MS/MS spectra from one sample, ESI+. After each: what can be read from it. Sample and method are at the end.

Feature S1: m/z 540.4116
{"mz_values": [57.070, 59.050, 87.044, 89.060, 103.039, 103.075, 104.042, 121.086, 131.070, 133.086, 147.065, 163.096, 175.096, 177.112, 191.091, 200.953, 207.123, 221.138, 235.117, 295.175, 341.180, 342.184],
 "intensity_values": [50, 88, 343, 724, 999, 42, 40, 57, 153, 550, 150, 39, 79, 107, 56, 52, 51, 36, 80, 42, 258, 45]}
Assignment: C27H58NO9+; most likely C27H54O9 as [M+NH4]+. No structure assigned. Class: Carboxylic acids and derivatives. Estimated probability 0.94. Observed at 375 s.
Assigned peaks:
57.070: C4H9+
59.050: C3H7O+
87.044: C4H7O2+
89.060: C4H9O2+
103.039: C4H7O3+
103.075: C5H11O2+
131.070: C6H11O3+
133.086: C6H13O3+
147.065: C6H11O4+
175.096: C8H15O4+
177.112: C8H17O4+
191.091: C8H15O5+
207.123: C9H19O5+
235.117: C10H19O6+
295.175: C13H27O7+
341.180: C14H29O9+
Ranked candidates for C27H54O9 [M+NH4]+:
CCCCCCCCCCCCCOCCOCCOCCOCCOCCOCCOCC(=O)O (0.13)
not listed (0.87)

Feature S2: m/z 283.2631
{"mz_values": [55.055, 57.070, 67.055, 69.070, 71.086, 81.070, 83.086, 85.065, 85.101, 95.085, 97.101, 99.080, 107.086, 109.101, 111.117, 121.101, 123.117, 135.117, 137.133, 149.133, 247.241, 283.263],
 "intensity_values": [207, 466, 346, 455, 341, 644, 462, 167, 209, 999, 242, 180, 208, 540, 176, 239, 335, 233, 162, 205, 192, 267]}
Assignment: Composition C18H35O2+; not identified further. Estimated probability 1.00. Observed at 391 s.
Assigned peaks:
55.055: C4H7+
57.070: C4H9+
67.055: C5H7+
69.070: C5H9+
71.086: C5H11+
81.070: C6H9+
83.086: C6H11+
85.065: C5H9O+
85.101: C6H13+
95.085: C7H11+
97.101: C7H13+
99.080: C6H11O+
107.086: C8H11+
109.101: C8H13+
111.117: C8H15+
135.117: C10H15+
137.133: C10H17+
149.133: C11H17+
247.241: C18H31+ (2 H2O lost)
283.263: precursor

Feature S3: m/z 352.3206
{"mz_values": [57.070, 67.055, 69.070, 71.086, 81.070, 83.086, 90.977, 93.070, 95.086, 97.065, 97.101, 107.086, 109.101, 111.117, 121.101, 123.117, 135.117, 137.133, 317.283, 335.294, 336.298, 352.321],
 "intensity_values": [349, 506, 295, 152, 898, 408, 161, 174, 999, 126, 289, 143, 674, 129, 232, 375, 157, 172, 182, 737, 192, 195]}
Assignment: Composition C22H42NO2+; not identified further. Class: Fatty Acyls. Estimated probability 1.00. Observed at 393 s.
Assigned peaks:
57.070: C4H9+
67.055: C5H7+
69.070: C5H9+
71.086: C5H11+
81.070: C6H9+
83.086: C6H11+
93.070: C7H9+
95.086: C7H11+
97.065: C6H9O+
97.101: C7H13+
107.086: C8H11+
109.101: C8H13+
111.117: C8H15+
135.117: C10H15+
137.133: C10H17+
317.283: C22H37O+ (H2O + NH3 lost)
335.294: C22H39O2+ (NH3 lost)
352.321: precursor

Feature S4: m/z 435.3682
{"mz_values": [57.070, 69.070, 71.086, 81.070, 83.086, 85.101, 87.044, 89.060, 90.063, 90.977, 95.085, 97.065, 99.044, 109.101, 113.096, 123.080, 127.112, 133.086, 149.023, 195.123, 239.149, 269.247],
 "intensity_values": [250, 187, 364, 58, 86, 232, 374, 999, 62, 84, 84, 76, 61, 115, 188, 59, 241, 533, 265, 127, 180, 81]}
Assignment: C24H51O6+; most likely C24H50O6 as [M+H]+. No structure assigned. Class: Organooxygen compounds. Estimated probability 0.93. Observed at 401 s.
Assigned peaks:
57.070: C4H9+
69.070: C5H9+
71.086: C5H11+
81.070: C6H9+
83.086: C6H11+
85.101: C6H13+
87.044: C4H7O2+
95.085: C7H11+
97.065: C6H9O+
99.044: C5H7O2+
109.101: C8H13+
113.096: C7H13O+
127.112: C8H15O+
195.123: C8H19O5+
239.149: C10H23O6+
Ranked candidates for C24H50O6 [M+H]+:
CCCCCCCCCCCCCCOCCOCCOCCOCCOCCO (0.53)
not listed (0.47)

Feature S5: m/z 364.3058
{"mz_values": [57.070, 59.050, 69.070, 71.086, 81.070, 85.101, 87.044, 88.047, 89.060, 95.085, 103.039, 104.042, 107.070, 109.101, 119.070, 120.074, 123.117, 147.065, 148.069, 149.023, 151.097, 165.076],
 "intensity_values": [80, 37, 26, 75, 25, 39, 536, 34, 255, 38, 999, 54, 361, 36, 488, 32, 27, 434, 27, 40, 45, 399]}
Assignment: C19H42NO5+; most likely C19H38O5 as [M+NH4]+. No structure assigned. Estimated probability 0.93. Observed at 378 s.
Assigned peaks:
57.070: C4H9+
71.086: C5H11+
87.044: C4H7O2+
103.039: C4H7O3+
107.070: C4H11O3+
119.070: C5H11O3+
147.065: C6H11O4+
151.097: C6H15O4+
165.076: C6H13O5+
Ranked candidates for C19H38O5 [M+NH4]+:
2-[2-(2-tridecoxyethoxy)ethoxy]acetic acid, CCCCCCCCCCCCCOCCOCCOCC(=O)O (0.36)
not listed (0.64)

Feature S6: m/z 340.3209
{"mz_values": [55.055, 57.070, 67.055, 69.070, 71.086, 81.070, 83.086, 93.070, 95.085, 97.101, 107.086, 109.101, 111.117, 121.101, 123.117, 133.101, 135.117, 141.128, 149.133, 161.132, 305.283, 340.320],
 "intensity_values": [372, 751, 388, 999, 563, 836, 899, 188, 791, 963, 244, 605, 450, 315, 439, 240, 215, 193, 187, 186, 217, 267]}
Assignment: Composition C21H42NO2+; not identified further. Estimated probability 0.99. Observed at 385 s.
Assigned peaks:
55.055: C4H7+
57.070: C4H9+
67.055: C5H7+
69.070: C5H9+
71.086: C5H11+
81.070: C6H9+
83.086: C6H11+
93.070: C7H9+
95.085: C7H11+
97.101: C7H13+
107.086: C8H11+
109.101: C8H13+
111.117: C8H15+
133.101: C10H13+
135.117: C10H15+
141.128: C9H17O+
149.133: C11H17+
161.132: C12H17+
305.283: C21H37O+ (H2O + NH3 lost)
340.320: precursor

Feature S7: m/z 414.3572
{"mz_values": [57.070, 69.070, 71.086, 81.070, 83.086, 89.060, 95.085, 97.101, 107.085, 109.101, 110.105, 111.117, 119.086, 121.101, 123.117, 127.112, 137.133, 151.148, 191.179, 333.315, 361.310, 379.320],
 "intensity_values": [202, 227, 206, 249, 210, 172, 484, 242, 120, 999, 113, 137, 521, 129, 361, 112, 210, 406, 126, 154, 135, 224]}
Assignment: C24H48NO4+; most likely C24H44O4 as [M+NH4]+. No structure assigned. Estimated probability 0.98. Observed at 375 s.
Assigned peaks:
57.070: C4H9+
69.070: C5H9+
71.086: C5H11+
81.070: C6H9+
83.086: C6H11+
95.085: C7H11+
97.101: C7H13+
107.085: C8H11+
109.101: C8H13+
111.117: C8H15+
119.086: C9H11+
127.112: C8H15O+
137.133: C10H17+
151.148: C11H19+
191.179: C14H23+
333.315: C23H41O+ (CH7NO3 lost)
361.310: C24H41O2+ (2 H2O + NH3 lost)
379.320: C24H43O3+ (H2O + NH3 lost)

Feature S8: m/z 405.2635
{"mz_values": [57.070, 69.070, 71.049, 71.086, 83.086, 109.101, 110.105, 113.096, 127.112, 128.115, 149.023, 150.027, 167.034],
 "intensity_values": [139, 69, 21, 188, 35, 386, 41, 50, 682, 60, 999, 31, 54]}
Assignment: C24H37O5+; most likely C24H36O5 as [M+H]+. No structure assigned. Class: Benzene and substituted derivatives. Estimated probability 0.96. Observed at 392 s.
Assigned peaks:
57.070: C4H9+
69.070: C5H9+
71.086: C5H11+
109.101: C8H13+
113.096: C7H13O+
127.112: C8H15O+
149.023: C8H5O3+
167.034: C8H7O4+

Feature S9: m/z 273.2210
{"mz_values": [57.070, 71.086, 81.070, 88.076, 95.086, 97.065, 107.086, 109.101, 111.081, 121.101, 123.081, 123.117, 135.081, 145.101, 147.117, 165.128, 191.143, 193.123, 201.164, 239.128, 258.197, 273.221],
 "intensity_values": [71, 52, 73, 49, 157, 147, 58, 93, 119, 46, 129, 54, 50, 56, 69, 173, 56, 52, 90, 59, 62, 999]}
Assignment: Composition C19H29O+; not identified further. Estimated probability 0.99. Observed at 408 s.
Assigned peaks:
57.070: C4H9+
71.086: C5H11+
81.070: C6H9+
95.086: C7H11+
97.065: C6H9O+
107.086: C8H11+
109.101: C8H13+
111.081: C7H11O+
135.081: C9H11O+
145.101: C11H13+
147.117: C11H15+
165.128: C11H17O+
191.143: C13H19O+ (C6H10 lost)
201.164: C15H21+ (C4H8O lost)
258.197: C18H26O+•
273.221: precursor

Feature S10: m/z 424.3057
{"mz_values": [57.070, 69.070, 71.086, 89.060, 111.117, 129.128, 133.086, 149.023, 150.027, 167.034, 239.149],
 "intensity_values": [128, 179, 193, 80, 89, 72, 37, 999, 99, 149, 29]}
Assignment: C24H42NO5+; most likely C24H38O5 as [M+NH4]+. No structure assigned. Class: Benzene and substituted derivatives. Estimated probability 0.99. Observed at 382 s.
Assigned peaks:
57.070: C4H9+
69.070: C5H9+
71.086: C5H11+
111.117: C8H15+
129.128: C8H17O+
149.023: C8H5O3+
167.034: C8H7O4+

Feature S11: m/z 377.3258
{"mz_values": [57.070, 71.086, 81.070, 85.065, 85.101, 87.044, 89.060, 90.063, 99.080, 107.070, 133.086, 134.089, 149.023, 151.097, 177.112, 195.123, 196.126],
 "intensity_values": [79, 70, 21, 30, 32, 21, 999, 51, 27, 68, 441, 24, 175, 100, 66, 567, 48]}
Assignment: C21H45O5+; most likely C21H44O5 as [M+H]+. No structure assigned. Class: Organooxygen compounds. Estimated probability 0.97. Observed at 383 s.
Assigned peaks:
57.070: C4H9+
71.086: C5H11+
107.070: C4H11O3+
151.097: C6H15O4+
195.123: C8H19O5+
Ranked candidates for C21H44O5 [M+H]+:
2-[2-[2-(2-tridecoxyethoxy)ethoxy]ethoxy]ethanol, CCCCCCCCCCCCCOCCOCCOCCOCCO (0.46)
2-[2-[2-[2-(11-methyldodecoxy)ethoxy]ethoxy]ethoxy]ethanol, CC(C)CCCCCCCCCCOCCOCCOCCOCCO (0.03)
not listed (0.51)

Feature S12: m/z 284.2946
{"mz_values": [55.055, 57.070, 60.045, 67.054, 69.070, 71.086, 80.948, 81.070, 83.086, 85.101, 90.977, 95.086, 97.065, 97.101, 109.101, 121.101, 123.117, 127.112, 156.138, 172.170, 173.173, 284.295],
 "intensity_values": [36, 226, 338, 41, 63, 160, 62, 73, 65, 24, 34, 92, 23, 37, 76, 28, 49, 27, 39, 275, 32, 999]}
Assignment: Composition C18H38NO+; not identified further. This ion alone may not settle the call. Estimated probability 0.95. Observed at 402 s.
Assigned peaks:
55.055: C4H7+
57.070: C4H9+
67.054: C5H7+
69.070: C5H9+
71.086: C5H11+
81.070: C6H9+
83.086: C6H11+
85.101: C6H13+
95.086: C7H11+
97.065: C6H9O+
97.101: C7H13+
109.101: C8H13+
127.112: C8H15O+
156.138: C9H18NO+
172.170: C10H22NO+
284.295: precursor

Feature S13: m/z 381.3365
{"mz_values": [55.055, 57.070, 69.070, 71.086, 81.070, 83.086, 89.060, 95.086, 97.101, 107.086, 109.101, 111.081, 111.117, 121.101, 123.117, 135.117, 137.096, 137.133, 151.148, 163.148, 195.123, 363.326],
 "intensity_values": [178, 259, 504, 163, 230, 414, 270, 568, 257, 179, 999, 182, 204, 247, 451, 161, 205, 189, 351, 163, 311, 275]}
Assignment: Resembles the [M+H]+ spectrum of FA 22:1 (m/z 339.3258); the precursor differs by +C2H2O. Ion C24H45O3+, neutral C24H44O3. The formula is firmer than the structure. Observed at 402 s.
Assigned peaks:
55.055: C4H7+
57.070: C4H9+
69.070: C5H9+
71.086: C5H11+
81.070: C6H9+
83.086: C6H11+
95.086: C7H11+
97.101: C7H13+
107.086: C8H11+
109.101: C8H13+
111.081: C7H11O+
111.117: C8H15+
135.117: C10H15+
137.096: C9H13O+
137.133: C10H17+
151.148: C11H19+
163.148: C12H19+
363.326: C24H43O2+ (H2O lost)

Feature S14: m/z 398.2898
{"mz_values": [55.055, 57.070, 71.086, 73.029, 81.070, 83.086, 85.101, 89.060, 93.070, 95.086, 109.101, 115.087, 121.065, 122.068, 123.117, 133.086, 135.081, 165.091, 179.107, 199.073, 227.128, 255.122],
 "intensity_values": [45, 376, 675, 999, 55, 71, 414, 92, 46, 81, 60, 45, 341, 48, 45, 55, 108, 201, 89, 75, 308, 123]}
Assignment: C22H40NO5+; most likely C22H36O5 as [M+NH4]+. No structure assigned. Estimated probability 0.94. Observed at 387 s.
Assigned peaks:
55.055: C4H7+
57.070: C4H9+
71.086: C5H11+
73.029: C3H5O2+
81.070: C6H9+
83.086: C6H11+
85.101: C6H13+
93.070: C7H9+
95.086: C7H11+
109.101: C8H13+
121.065: C8H9O+
135.081: C9H11O+
165.091: C10H13O2+
179.107: C11H15O2+
227.128: C12H19O4+
255.122: C13H19O5+

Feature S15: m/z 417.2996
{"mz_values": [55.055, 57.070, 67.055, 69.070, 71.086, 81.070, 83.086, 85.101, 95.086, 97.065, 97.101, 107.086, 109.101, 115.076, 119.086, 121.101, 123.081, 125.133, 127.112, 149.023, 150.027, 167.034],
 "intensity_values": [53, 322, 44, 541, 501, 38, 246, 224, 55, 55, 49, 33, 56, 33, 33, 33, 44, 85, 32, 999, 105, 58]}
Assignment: Best ion formula, uncertain: C26H41O4+. Estimated probability 0.57. Observed at 407 s.
Assigned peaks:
55.055: C4H7+
57.070: C4H9+
67.055: C5H7+
69.070: C5H9+
71.086: C5H11+
83.086: C6H11+
85.101: C6H13+
95.086: C7H11+
97.065: C6H9O+
97.101: C7H13+
109.101: C8H13+
125.133: C9H17+
149.023: C8H5O3+
167.034: C8H7O4+

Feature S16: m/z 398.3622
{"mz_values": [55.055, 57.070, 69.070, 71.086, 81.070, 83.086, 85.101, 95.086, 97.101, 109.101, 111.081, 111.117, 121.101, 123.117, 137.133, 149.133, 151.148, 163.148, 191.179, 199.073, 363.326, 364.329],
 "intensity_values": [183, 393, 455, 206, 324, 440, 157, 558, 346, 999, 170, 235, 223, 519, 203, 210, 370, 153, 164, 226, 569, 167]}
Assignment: Composition C24H48NO3+; not identified further. Estimated probability 1.00. Observed at 403 s.
Assigned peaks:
55.055: C4H7+
57.070: C4H9+
69.070: C5H9+
71.086: C5H11+
81.070: C6H9+
83.086: C6H11+
85.101: C6H13+
95.086: C7H11+
97.101: C7H13+
109.101: C8H13+
111.081: C7H11O+
111.117: C8H15+
137.133: C10H17+
149.133: C11H17+
151.148: C11H19+
163.148: C12H19+
191.179: C14H23+
363.326: C24H43O2+ (H2O + NH3 lost)

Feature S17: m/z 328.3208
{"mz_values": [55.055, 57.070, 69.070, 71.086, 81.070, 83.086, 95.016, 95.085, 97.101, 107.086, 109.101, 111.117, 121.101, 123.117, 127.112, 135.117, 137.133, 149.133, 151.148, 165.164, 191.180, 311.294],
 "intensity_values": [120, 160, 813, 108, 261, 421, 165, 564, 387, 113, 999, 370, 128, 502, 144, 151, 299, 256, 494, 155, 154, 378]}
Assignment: C20H42NO2+; most likely C20H38O2 as [M+NH4]+. No structure assigned. Estimated probability 0.96. Observed at 386 s.
Assigned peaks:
55.055: C4H7+
57.070: C4H9+
69.070: C5H9+
71.086: C5H11+
81.070: C6H9+
83.086: C6H11+
95.085: C7H11+
97.101: C7H13+
107.086: C8H11+
109.101: C8H13+
111.117: C8H15+
127.112: C8H15O+
135.117: C10H15+
137.133: C10H17+
149.133: C11H17+
151.148: C11H19+
165.164: C12H21+
311.294: C20H39O2+ (NH3 lost)

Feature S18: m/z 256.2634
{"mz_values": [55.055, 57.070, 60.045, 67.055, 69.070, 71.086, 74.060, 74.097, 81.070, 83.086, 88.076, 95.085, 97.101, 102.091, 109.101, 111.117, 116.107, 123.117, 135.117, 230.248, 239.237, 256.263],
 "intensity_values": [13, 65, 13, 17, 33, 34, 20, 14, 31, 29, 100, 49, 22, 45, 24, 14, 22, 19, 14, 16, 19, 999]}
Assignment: C16H34NO+; most likely C16H33NO as [M+H]+. No structure assigned. Estimated probability 0.85. Observed at 388 s.
Assigned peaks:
55.055: C4H7+
57.070: C4H9+
60.045: C2H6NO+
67.055: C5H7+
69.070: C5H9+
71.086: C5H11+
74.060: C3H8NO+
74.097: C4H12N+
81.070: C6H9+
83.086: C6H11+
88.076: C4H10NO+
95.085: C7H11+
97.101: C7H13+
102.091: C5H12NO+
109.101: C8H13+
111.117: C8H15+
116.107: C6H14NO+
135.117: C10H15+
230.248: C14H32NO+ (C2H2 lost)
239.237: C16H31O+ (NH3 lost)
256.263: precursor
Ranked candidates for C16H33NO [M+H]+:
Palmitamide, CCCCCCCCCCCCCCCC(N)=O (0.16)
not listed (0.84)

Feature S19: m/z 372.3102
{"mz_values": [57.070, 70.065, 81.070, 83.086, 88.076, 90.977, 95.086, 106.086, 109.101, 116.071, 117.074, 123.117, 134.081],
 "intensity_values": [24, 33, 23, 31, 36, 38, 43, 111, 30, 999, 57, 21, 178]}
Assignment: Level 3: related to the [M+H]+ ion of GABA-C16:0, CCCCCCCCCCCCCCCC(=O)NCCCC(=O)O, with +CH2O (+30.0106 Da). Ion C21H42NO4+, neutral C21H41NO4. The link is tentative. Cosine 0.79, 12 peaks. Observed at 398 s.
Assigned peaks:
57.070: C4H9+
81.070: C6H9+
83.086: C6H11+
95.086: C7H11+
109.101: C8H13+
116.071: C5H10NO2+
134.081: C5H12NO3+

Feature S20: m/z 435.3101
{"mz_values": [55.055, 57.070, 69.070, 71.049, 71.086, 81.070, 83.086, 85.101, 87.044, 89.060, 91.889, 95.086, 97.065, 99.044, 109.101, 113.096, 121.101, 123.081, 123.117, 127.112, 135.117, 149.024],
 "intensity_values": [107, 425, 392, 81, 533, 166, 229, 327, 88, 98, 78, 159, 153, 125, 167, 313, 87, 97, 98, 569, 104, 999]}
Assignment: Best ion formula, uncertain: C26H43O5+. Class: Benzene and substituted derivatives. Estimated probability 0.82. Observed at 409 s.
Assigned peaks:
55.055: C4H7+
57.070: C4H9+
69.070: C5H9+
71.049: C4H7O+
71.086: C5H11+
81.070: C6H9+
83.086: C6H11+
85.101: C6H13+
87.044: C4H7O2+
95.086: C7H11+
97.065: C6H9O+
99.044: C5H7O2+
109.101: C8H13+
113.096: C7H13O+
127.112: C8H15O+
135.117: C10H15+
149.024: C8H5O3+

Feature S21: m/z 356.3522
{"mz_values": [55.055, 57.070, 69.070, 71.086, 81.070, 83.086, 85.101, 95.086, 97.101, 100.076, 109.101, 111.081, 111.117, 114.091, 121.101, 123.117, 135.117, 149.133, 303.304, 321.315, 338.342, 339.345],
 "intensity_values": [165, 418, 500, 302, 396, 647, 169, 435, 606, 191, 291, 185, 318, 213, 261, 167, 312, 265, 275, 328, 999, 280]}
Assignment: C22H46NO2+; most likely C22H45NO2 as [M+H]+. No structure assigned. Class: Fatty Acyls. Estimated probability 0.92. Observed at 390 s.
Assigned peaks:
55.055: C4H7+
57.070: C4H9+
69.070: C5H9+
71.086: C5H11+
81.070: C6H9+
83.086: C6H11+
85.101: C6H13+
95.086: C7H11+
97.101: C7H13+
100.076: C5H10NO+
109.101: C8H13+
111.081: C7H11O+
111.117: C8H15+
114.091: C6H12NO+
135.117: C10H15+
149.133: C11H17+
303.304: C22H39+ (2 H2O + NH3 lost)
321.315: C22H41O+ (H2O + NH3 lost)
338.342: C22H44NO+ (H2O lost)

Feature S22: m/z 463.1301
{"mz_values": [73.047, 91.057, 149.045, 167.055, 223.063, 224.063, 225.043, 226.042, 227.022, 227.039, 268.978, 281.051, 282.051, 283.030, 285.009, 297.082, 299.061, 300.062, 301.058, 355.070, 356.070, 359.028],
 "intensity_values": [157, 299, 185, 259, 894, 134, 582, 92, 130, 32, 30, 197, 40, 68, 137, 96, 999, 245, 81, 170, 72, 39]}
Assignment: Level 2: C23H25F3N2O5S | [M+H-2H2O]+ | O=S(=O)(c1cccc2c1CC(C(=O)O)C2)N1C(C)CN(c2ccc(OC(F)(F)F)cc2)CC1C. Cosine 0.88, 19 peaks. Observed at 383 s.
Assigned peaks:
91.057: C4H11S+
297.082: C20H10FN2+
299.061: C16H13NO3S+•
355.070: C19H10F3N2O2+

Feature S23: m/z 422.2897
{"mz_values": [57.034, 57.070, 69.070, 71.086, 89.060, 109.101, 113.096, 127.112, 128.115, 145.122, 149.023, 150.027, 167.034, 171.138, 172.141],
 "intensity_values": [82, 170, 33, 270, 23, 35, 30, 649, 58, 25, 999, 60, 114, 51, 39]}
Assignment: C24H40NO5+; most likely C24H36O5 as [M+NH4]+. No structure assigned. Estimated probability 0.90. Observed at 405 s.
Assigned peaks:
57.034: C3H5O+
57.070: C4H9+
71.086: C5H11+
127.112: C8H15O+
149.023: C8H5O3+
167.034: C8H7O4+
171.138: C10H19O2+

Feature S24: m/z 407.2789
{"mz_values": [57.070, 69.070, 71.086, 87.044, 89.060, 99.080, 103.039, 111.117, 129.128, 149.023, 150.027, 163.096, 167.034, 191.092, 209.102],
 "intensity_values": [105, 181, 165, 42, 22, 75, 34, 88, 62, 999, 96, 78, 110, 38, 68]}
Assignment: C24H39O5+; most likely C24H38O5 as [M+H]+. No structure assigned. Estimated probability 0.96. Observed at 380 s.
Assigned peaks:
57.070: C4H9+
69.070: C5H9+
71.086: C5H11+
87.044: C4H7O2+
99.080: C6H11O+
111.117: C8H15+
129.128: C8H17O+
149.023: C8H5O3+
163.096: C7H15O4+
167.034: C8H7O4+

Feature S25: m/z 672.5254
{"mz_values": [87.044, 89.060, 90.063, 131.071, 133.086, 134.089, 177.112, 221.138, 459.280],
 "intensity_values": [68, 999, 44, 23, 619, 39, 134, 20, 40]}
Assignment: C34H74NO11+; most likely C34H70O11 as [M+NH4]+. No structure assigned. Class: Organooxygen compounds. Estimated probability 0.92. Observed at 390 s.
Assigned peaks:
87.044: C4H7O2+
89.060: C4H9O2+
133.086: C6H13O3+
177.112: C8H17O4+
459.280: C20H43O11+
Ranked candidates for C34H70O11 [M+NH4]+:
CCCCCCCCCCCCCCOCCOCCOCCOCCOCCOCCOCCOCCOCCOCCO (0.28)
CCCCCCCCCCCCC(C)OCCOCCOCCOCCOCCOCCOCCOCCOCCOCCO (in silico) (0.05)
not listed (0.67)

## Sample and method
Instrument: Q Exactive
Run type: blank
Data set: Schizophrenia and aging study
Keywords: Metabolomics, Stool, LC/MS
